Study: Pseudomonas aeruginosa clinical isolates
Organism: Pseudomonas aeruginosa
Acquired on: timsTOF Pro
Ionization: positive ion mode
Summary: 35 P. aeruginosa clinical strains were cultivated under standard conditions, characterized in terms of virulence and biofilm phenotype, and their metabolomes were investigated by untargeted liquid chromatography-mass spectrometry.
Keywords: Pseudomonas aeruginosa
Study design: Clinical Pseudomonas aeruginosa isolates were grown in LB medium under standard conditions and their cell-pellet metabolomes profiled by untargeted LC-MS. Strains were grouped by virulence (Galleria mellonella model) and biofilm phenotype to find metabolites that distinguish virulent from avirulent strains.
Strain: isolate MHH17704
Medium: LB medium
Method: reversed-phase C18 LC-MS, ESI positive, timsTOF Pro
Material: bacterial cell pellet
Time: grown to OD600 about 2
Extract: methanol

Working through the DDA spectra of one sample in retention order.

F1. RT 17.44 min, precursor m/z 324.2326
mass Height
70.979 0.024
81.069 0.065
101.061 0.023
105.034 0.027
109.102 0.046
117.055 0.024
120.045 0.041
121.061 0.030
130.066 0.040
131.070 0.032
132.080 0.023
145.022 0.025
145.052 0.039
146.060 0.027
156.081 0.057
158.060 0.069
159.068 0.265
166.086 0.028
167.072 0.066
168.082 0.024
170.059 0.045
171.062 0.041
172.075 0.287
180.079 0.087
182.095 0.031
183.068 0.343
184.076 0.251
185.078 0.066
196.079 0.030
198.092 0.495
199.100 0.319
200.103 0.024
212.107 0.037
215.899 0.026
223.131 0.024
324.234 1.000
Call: Precursor ion composition C22H30NO+; no structure assigned.
Fragment ions: 105.034 C7H5O+; 109.102 C8H13+; 120.045 C7H6NO+; 130.066 C9H8N+; 146.060 C9H8NO+; 156.081 C11H10N+; 158.060 C10H8NO+; 159.068 C10H9NO+•; 168.082 C12H10N+; 170.059 C11H8NO+; 172.075 C11H10NO+; 183.068 C12H9NO+•; 184.076 C12H10NO+; 198.092 C13H12NO+; 199.100 C13H13NO+•; 212.107 C14H14NO+; 324.234 C22H30NO+ (precursor)

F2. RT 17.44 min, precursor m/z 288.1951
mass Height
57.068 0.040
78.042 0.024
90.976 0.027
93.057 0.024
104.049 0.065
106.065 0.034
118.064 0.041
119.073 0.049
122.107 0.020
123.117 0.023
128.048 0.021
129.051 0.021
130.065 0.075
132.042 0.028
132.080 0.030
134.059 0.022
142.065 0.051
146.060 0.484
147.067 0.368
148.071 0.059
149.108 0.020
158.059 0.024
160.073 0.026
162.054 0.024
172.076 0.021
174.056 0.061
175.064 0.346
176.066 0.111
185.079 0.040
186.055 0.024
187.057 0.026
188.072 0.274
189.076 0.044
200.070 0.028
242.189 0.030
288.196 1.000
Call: The ion is C18H26NO2+. Class: Quinolines and derivatives.
Fragment ions: 104.049 C7H6N+; 106.065 C7H8N+; 119.073 C8H9N+•; 123.117 C9H15+; 130.065 C9H8N+; 132.080 C9H10N+; 142.065 C10H8N+; 146.060 C9H8NO+; 147.067 C9H9NO+•; 172.076 C11H10NO+; 174.056 C10H8NO2+; 188.072 C11H10NO2+; 288.196 C18H26NO2+ (precursor)

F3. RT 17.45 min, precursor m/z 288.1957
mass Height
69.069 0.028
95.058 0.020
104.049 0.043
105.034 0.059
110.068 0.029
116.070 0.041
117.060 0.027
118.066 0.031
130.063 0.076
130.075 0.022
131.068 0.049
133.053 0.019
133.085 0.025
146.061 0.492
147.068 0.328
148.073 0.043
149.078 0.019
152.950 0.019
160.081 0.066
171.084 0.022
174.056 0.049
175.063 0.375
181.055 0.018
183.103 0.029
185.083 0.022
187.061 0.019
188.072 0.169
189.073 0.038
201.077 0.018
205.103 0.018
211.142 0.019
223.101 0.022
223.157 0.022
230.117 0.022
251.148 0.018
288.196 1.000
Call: The ion is C18H26NO2+. Class: Quinolines and derivatives.
Fragment ions: 69.069 C5H9+; 104.049 C7H6N+; 105.034 C7H5O+; 118.066 C8H8N+; 146.061 C9H8NO+; 147.068 C9H9NO+•; 174.056 C10H8NO2+; 175.063 C10H9NO2+•; 188.072 C11H10NO2+; 288.196 C18H26NO2+ (precursor)

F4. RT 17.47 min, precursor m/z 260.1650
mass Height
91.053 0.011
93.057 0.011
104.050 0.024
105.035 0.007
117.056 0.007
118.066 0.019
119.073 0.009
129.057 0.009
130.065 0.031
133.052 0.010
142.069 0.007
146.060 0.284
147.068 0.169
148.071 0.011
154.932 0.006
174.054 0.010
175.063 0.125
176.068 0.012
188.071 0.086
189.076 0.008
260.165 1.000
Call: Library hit: 2-heptyl-3-hydroxy-4(1H)-Quinolone; C16H21NO2; [M+H]+; CCCCCCCc1[nH]c2ccccc2c(=O)c1O.
Fragment ions: 104.050 C7H6N+; 118.066 C8H8N+; 130.065 C9H8N+; 146.060 C9H8NO+; 147.068 C9H9NO+•; 175.063 C10H9NO2+•; 188.071 C11H10NO2+ from *CCc1[nH]c2ccccc2c(=O)c1O; 260.165 C16H22NO2+ (precursor)

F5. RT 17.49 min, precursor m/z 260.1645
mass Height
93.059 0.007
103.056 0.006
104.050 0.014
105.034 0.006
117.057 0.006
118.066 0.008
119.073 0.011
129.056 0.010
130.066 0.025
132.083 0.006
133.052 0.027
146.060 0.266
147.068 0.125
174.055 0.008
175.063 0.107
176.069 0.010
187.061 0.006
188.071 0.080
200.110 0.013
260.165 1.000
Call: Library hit: 2-heptyl-3-hydroxy-4(1H)-Quinolone; C16H21NO2; [M+H]+; CCCCCCCc1[nH]c2ccccc2c(=O)c1O.
Fragment ions: 104.050 C7H6N+; 118.066 C8H8N+; 130.066 C9H8N+; 133.052 C8H7NO+•; 146.060 C9H8NO+; 147.068 C9H9NO+•; 174.055 C10H8NO2+ from *Cc1[nH]c2ccccc2c(=O)c1O; 175.063 C10H9NO2+•; 188.071 C11H10NO2+ from *CCc1[nH]c2ccccc2c(=O)c1O; 260.165 C16H22NO2+ (precursor)

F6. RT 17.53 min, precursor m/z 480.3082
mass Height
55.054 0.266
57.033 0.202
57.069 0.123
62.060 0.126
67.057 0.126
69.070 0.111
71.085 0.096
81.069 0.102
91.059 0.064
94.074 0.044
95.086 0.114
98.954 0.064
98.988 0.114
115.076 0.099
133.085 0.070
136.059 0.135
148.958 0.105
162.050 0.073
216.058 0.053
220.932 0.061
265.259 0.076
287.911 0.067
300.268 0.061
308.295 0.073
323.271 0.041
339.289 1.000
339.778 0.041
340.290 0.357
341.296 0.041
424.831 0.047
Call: Fragments are those of a lysophosphatidylethanolamine. Mass fits LPE 18:1, C23H46NO7P, as [M+H]+.
Fragment ions: 55.054 C4H7+; 57.033 C3H5O+; 57.069 C4H9+; 62.060 C2H8NO+; 69.070 C5H9+; 71.085 C5H11+; 81.069 C6H9+; 95.086 C7H11+; 115.076 C6H11O2+; 133.085 C6H13O3+; 308.295 C20H38NO+; 323.271 C17H40O3P+; 339.289 C21H39O3+

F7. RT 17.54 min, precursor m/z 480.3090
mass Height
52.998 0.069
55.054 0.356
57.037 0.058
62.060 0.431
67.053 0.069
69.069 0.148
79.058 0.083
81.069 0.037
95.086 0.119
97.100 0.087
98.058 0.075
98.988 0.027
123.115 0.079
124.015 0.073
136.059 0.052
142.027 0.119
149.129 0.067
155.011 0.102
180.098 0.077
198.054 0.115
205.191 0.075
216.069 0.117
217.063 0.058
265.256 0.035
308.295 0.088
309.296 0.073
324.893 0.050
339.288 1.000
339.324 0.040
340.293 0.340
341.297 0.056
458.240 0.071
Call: Lipid: LPE 18:1 (C23H46NO7P, [M+H]+).
Fragment ions: 55.054 C4H7+; 62.060 C2H8NO+; 67.053 C5H7+; 69.069 C5H9+; 95.086 C7H11+; 124.015 C2H7NO3P+; 142.027 C2H9NO4P+; 155.011 C3H8O5P+; 198.054 C5H13NO5P+; 217.063 C9H14O4P+; 308.295 C20H38NO+

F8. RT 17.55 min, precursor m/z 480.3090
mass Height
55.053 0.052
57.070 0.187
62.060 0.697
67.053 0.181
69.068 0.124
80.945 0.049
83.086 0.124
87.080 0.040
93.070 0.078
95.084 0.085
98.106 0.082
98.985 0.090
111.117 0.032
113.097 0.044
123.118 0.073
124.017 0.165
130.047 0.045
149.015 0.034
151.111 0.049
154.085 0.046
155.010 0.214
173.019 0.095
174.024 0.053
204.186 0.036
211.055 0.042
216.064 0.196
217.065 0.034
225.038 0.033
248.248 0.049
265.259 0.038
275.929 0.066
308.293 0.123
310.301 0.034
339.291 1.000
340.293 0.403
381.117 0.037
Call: lysophosphatidylethanolamine; LPE 18:1; C23H46NO7P; [M+H]+. Double-bond position and branching are not determined.
Fragment ions: 55.053 C4H7+; 57.070 C4H9+; 62.060 C2H8NO+; 83.086 C6H11+; 93.070 C7H9+; 98.985 H4O4P+; 113.097 C7H13O+; 123.118 C9H15+; 124.017 C2H7NO3P+; 151.111 C10H15O+; 155.010 C3H8O5P+; 216.064 C5H15NO6P+; 339.291 C21H39O3+

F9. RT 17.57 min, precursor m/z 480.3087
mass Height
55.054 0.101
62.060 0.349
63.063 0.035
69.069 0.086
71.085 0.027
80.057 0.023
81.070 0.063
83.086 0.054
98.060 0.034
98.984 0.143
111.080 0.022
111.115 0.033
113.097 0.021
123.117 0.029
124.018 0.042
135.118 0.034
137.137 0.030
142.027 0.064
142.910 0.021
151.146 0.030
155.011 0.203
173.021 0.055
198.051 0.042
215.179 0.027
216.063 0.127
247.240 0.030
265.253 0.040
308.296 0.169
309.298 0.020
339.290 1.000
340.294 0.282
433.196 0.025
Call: Level 3: LPE 18:1 | C23H46NO7P | [M+H]+. Double-bond position and branching are not determined.
Fragment ions: 55.054 C4H7+; 62.060 C2H8NO+; 69.069 C5H9+; 81.070 C6H9+; 83.086 C6H11+; 98.984 H4O4P+; 142.027 C2H9NO4P+; 155.011 C3H8O5P+; 173.021 C3H10O6P+; 216.063 C5H15NO6P+; 265.253 C18H33O+; 308.296 C20H38NO+; 339.290 C21H39O3+

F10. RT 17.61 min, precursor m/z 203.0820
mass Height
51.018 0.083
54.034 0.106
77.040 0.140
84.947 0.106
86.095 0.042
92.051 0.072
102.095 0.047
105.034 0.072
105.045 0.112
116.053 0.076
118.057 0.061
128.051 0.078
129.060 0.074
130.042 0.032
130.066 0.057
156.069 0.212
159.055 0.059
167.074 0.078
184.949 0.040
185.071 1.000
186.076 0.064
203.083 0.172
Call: Ion C11H11N2O2+, likely [M+H]+ of C11H10N2O2; structure open.
Fragment ions: 54.034 C3H4N+; 105.034 C7H5O+ (loss of C4H6N2O); 105.045 C6H5N2+ (loss of C5H6O2); 130.066 C9H8N+ (loss of C2H3NO2); 156.069 C10H8N2+•; 159.055 C9H7N2O+ (loss of C2H4O); 185.071 C11H9N2O+ (loss of H2O); 203.083 C11H11N2O2+ (precursor)

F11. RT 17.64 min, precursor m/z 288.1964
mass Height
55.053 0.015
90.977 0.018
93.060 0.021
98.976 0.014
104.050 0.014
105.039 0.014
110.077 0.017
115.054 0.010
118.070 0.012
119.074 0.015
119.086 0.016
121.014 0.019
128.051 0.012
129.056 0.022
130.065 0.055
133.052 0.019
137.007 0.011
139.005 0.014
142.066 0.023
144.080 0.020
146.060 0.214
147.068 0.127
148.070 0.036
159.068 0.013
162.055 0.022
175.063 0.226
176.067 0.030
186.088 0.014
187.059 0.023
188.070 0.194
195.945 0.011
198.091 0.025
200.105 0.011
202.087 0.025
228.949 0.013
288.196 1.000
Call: The ion is C18H26NO2+. Class: Quinolines and derivatives.
Fragment ions: 55.053 C4H7+; 104.050 C7H6N+; 115.054 C9H7+; 119.086 C9H11+; 130.065 C9H8N+; 142.066 C10H8N+; 144.080 C10H10N+; 146.060 C9H8NO+; 147.068 C9H9NO+•; 162.055 C9H8NO2+; 175.063 C10H9NO2+•; 188.070 C11H10NO2+; 202.087 C12H12NO2+ (loss of C6H14); 288.196 C18H26NO2+ (precursor)

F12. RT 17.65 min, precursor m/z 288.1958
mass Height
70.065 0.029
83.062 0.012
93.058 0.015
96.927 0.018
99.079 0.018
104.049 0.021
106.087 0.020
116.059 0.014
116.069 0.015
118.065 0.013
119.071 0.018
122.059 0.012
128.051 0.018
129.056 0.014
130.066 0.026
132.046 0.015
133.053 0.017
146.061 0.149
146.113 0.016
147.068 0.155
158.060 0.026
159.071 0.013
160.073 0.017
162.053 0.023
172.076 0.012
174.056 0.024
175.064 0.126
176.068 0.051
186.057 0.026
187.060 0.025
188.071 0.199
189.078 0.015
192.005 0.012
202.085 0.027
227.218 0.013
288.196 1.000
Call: The ion is C18H26NO2+.
Fragment ions: 70.065 C4H8N+; 104.049 C7H6N+; 106.087 C4H12NO2+; 118.065 C8H8N+; 130.066 C9H8N+; 132.046 C8H6NO+; 146.061 C9H8NO+; 147.068 C9H9NO+•; 158.060 C10H8NO+; 172.076 C11H10NO+; 174.056 C10H8NO2+; 175.064 C10H9NO2+•; 188.071 C11H10NO2+; 288.196 C18H26NO2+ (precursor)

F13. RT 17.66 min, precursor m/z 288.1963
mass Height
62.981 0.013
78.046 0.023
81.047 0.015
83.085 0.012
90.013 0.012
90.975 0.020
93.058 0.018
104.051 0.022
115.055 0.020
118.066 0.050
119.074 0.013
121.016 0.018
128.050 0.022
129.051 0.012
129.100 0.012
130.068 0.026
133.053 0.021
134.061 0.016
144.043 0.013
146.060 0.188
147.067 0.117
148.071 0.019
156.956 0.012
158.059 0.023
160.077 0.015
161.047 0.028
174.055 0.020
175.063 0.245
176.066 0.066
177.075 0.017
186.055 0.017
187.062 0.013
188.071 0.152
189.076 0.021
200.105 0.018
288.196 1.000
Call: The ion is C18H26NO2+.
Fragment ions: 83.085 C6H11+; 115.055 C9H7+; 118.066 C8H8N+; 128.050 C9H6N+; 134.061 C8H8NO+; 146.060 C9H8NO+; 160.077 C10H10NO+; 161.047 C9H7NO2+•; 174.055 C10H8NO2+; 175.063 C10H9NO2+•; 188.071 C11H10NO2+; 288.196 C18H26NO2+ (precursor)

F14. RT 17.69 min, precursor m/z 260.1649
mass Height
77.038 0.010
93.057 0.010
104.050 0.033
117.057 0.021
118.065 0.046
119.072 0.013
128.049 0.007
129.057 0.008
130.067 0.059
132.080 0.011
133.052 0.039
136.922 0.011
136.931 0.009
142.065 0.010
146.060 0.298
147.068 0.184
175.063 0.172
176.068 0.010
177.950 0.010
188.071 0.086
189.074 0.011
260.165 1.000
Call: Putatively 2-heptyl-3-hydroxy-4(1H)-Quinolone (C16H21NO2, [M+H]+): CCCCCCCc1[nH]c2ccccc2c(=O)c1O.
Fragment ions: 104.050 C7H6N+; 118.065 C8H8N+; 133.052 C8H7NO+•; 146.060 C9H8NO+; 147.068 C9H9NO+•; 175.063 C10H9NO2+•; 188.071 C11H10NO2+ from *CCc1[nH]c2ccccc2c(=O)c1O; 260.165 C16H22NO2+ (precursor)

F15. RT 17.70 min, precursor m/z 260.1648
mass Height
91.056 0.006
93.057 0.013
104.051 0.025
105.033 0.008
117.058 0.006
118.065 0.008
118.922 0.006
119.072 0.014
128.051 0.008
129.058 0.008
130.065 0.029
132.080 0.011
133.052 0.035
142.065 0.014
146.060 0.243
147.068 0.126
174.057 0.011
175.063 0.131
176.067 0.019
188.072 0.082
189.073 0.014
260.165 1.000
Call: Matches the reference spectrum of 2-heptyl-3-hydroxy-4(1H)-Quinolone. Formula C16H21NO2, ion [M+H]+, structure C(CCCC)CCc1[nH]c2ccccc2c(=O)c1O.
Fragment ions: 104.051 C7H6N+; 105.033 C7H5O+; 118.065 C8H8N+; 128.051 C9H6N+; 130.065 C9H8N+; 132.080 C9H10N+; 133.052 C8H7NO+•; 142.065 C10H8N+; 146.060 C9H8NO+; 147.068 C9H9NO+•; 175.063 C10H9NO2+•; 188.072 C11H10NO2+ from *CCc1[nH]c2ccccc2c(=O)c1O; 260.165 C16H22NO2+ (precursor)

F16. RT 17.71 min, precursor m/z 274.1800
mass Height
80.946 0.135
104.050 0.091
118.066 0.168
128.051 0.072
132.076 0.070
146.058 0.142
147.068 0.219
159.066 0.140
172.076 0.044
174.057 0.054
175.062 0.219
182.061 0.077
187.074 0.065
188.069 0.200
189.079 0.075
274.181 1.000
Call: Ion C17H24NO2+, likely [M+H]+ of C17H23NO2; structure open.
Possible structures for C17H23NO2 [M+H]+ (probability): 3-hydroxy-2-octyl-1H-quinolin-4-one, CCCCCCCCc1nc2ccccc2c(O)c1O (in silico) (0.06); 2-heptyl-1-methoxy-4(1H)-quinolinone, CCCCCCCc1cc(=O)c2ccccc2n1OC (0.05); something else (0.89)
Fragment ions: 104.050 C7H6N+; 118.066 C8H8N+; 128.051 C9H6N+; 147.068 C9H9NO+•; 172.076 C11H10NO+; 175.062 C10H9NO2+•; 189.079 C11H11NO2+•; 274.181 C17H24NO2+ (precursor)

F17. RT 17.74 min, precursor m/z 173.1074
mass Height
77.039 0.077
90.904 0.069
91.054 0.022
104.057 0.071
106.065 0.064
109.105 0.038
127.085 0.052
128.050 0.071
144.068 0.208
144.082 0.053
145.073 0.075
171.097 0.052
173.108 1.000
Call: The ion is C11H13N2+.
Fragment ions: 77.039 C6H5+ (loss of C5H8N2); 91.054 C7H7+ (loss of C4H6N2); 106.065 C7H8N+ (loss of C4H5N); 128.050 C9H6N+ (loss of C2H7N); 144.068 C9H8N2+•; 144.082 C10H10N+ (loss of CH3N); 173.108 C11H13N2+ (precursor)

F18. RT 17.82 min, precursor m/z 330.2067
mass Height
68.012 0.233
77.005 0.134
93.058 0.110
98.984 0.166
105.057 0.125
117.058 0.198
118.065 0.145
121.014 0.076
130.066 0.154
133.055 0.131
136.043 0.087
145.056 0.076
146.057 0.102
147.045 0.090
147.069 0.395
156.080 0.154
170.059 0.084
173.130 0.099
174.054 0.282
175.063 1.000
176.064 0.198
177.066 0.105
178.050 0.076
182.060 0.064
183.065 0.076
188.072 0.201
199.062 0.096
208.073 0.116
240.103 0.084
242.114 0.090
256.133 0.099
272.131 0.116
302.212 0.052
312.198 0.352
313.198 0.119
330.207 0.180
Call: The ion is C20H28NO3+.
Fragment ions: 93.058 C6H7N+•; 105.057 C7H7N+•; 117.058 C8H7N+•; 118.065 C8H8N+; 130.066 C9H8N+; 147.045 C9H7O2+; 147.069 C9H9NO+•; 156.080 C11H10N+; 175.063 C10H9NO2+•; 178.050 C9H8NO3+; 188.072 C11H10NO2+; 302.212 C19H28NO2+ (loss of CO); 330.207 C20H28NO3+ (precursor)
